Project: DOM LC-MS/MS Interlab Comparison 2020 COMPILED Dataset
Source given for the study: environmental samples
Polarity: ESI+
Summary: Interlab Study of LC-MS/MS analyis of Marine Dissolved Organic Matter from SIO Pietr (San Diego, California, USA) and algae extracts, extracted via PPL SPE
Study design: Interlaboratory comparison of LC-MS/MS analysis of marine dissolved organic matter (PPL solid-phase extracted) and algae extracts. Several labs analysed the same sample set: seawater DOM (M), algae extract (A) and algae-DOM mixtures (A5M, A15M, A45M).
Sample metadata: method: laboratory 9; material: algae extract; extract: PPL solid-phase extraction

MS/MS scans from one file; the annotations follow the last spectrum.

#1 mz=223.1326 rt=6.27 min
strong (>30%): 165.091 [C10H13O2+ loss of C3H6O] 223.133 [precursor]
medium (5-30%): 85.029 [C4H5O2+] 95.086 [C7H11+] 107.086 [C8H11+] 121.101 [C9H13+] 123.081 [C8H11O+] 137.096 [C9H13O+ loss of C4H6O2] 139.112 [C9H15O+ loss of C4H4O2] 163.112 [C11H15O+ loss of C2H4O2] 177.127 [C12H17O+ loss of CH2O2] 181.122 [C11H17O2+ loss of C2H2O] 205.122 [C13H17O2+ loss of H2O]
weak (<5%): 93.070 99.045 135.117 145.101
#2 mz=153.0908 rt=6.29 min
strong (>30%): 79.055 [C6H7+ loss of C3H6O2] 93.070 [C7H9+ loss of C2H4O2] 107.086 [C8H11+ loss of CH2O2] 111.081 [C7H11O+ loss of C2H2O] 125.096 [C8H13O+ loss of CO] 135.080 [C9H11O+ loss of H2O] 153.091 [precursor]
medium (5-30%): 55.019 [C3H3O+ loss of C6H10O] 55.055 [C4H7+ loss of C5H6O2] 67.055 [C5H7+ loss of C4H6O2] 81.070 [C6H9+ loss of C3H4O2] 83.050 [C5H7O+ loss of C4H6O] 89.002 91.055 [C7H7+ loss of C2H6O2] 97.102 [C7H13+ loss of C2O2] 109.065 [C7H9O+ loss of C2H4O] 117.070 [C9H9+ loss of 2 H2O]
weak (<5%): 69.071 [C5H9+ loss of C4H4O2] 70.958 83.086 [C6H11+ loss of C3H2O2] 95.050 95.086 97.065 98.008 107.049 109.101 111.969 111.985
#3 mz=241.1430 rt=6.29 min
strong (>30%): 111.044 [C6H7O2+] 115.039 [C5H7O3+] 163.112 [C11H15O+ loss of C2H6O3] 181.122 [C11H17O2+ loss of C2H4O2] 191.106 [C12H15O2+ loss of CH6O2] 209.117 [C12H17O3+ loss of CH4O] 227.128 [C12H19O4+ loss of CH2]
medium (5-30%): 55.019 [C3H3O+] 67.055 [C5H7+] 81.070 [C6H9+] 83.050 [C5H7O+] 87.045 [C4H7O2+] 93.070 [C7H9+] 107.086 [C8H11+] 109.101 [C8H13+] 111.081 [C7H11O+] 119.086 [C9H11+] 121.101 [C9H13+] 125.060 [C7H9O2+] 131.085 [C10H11+] 135.117 [C10H15+] 145.101 [C11H13+ loss of C2H8O4] 147.117 [C11H15+ loss of C2H6O4] 149.096 [C10H13O+ loss of C3H8O3] 153.127 [C10H17O+ loss of C3H4O3] 173.096 [C12H13O+ loss of CH8O3] 223.133 [C13H19O3+ loss of H2O] 241.143 [precursor]
#4 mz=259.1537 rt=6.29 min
strong (>30%): 121.101 [C9H13+] 163.112 [C11H15O+ loss of C2H8O4] 227.127 [C12H19O4+ loss of CH4O] 245.138 [C12H21O5+ loss of CH2]
medium (5-30%): 81.070 [C6H9+] 93.070 [C7H9+] 111.044 [C6H7O2+] 111.117 [C8H15+] 135.117 [C10H15+] 139.112 [C9H15O+] 145.101 [C11H13+] 149.096 [C10H13O+] 173.096 [C12H13O+ loss of CH10O4] 181.122 [C11H17O2+ loss of C2H6O3] 185.117 [C10H17O3+ loss of C3H6O2] 191.106 [C12H15O2+ loss of CH8O3] 209.117 [C12H17O3+ loss of CH6O2]
weak (<5%): 67.055 [C5H7+] 69.070 79.055 [C6H7+] 95.086 [C7H11+] 107.049 107.086 [C8H11+] 119.086 [C9H11+] 131.086 153.127
#5 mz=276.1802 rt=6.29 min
strong (>30%): 227.127 [C12H19O4+ loss of CH7NO] 245.138 [C12H21O5+ loss of CH5N]
medium (5-30%): 111.044 [C6H7O2+] 121.101 [C9H13+] 135.117 [C10H15+] 139.112 [C9H15O+] 145.101 [C11H13+] 163.112 [C11H15O+] 181.122 [C11H17O2+ loss of C2H9NO3] 185.117 [C10H17O3+ loss of C3H9NO2] 191.106 [C12H15O2+ loss of CH11NO3] 209.117 [C12H17O3+ loss of CH9NO2] 241.143 [C13H21O4+ loss of H2O + NH3] 259.154 [C13H23O5+ loss of NH3]
weak (<5%): 153.127

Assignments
1 (223.1326): Composition C13H19O3+; not identified further.
2 (153.0908): Composition C9H13O2+; not identified further. May be an in-source fragment. Estimated probability 1.00.
3 (241.1430): C13H21O4+; most likely C13H20O4 as [M+H]+. No structure assigned. Estimated probability 0.71.
Structure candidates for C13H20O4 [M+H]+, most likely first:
methyl 7-(3-hydroxy-5-oxocyclopenten-1-yl)heptanoate, COC(=O)CCCCCCC1=CC(O)CC1=O: 0.09
methyl 7-(2,5-dioxocyclopentyl)heptanoate, COC(=O)CCCCCCC1C(=O)CCC1=O: 0.09
methyl 7-(2-methyl-5-oxo-2H-furan-4-yl)heptanoate, COC(=O)CCCCCCC1=CC(C)OC1=O: 0.04
methyl 7-(4-hydroxy-5-oxocyclopenten-1-yl)heptanoate, COC(=O)CCCCCCC1=CCC(O)C1=O: 0.04
other: 0.74
4 (259.1537): C13H23O5+; most likely C13H22O5 as [M+H]+. No structure assigned. Estimated probability 0.96.
5 (276.1802): Composition C13H26NO5+; not identified further. Estimated probability 1.00.
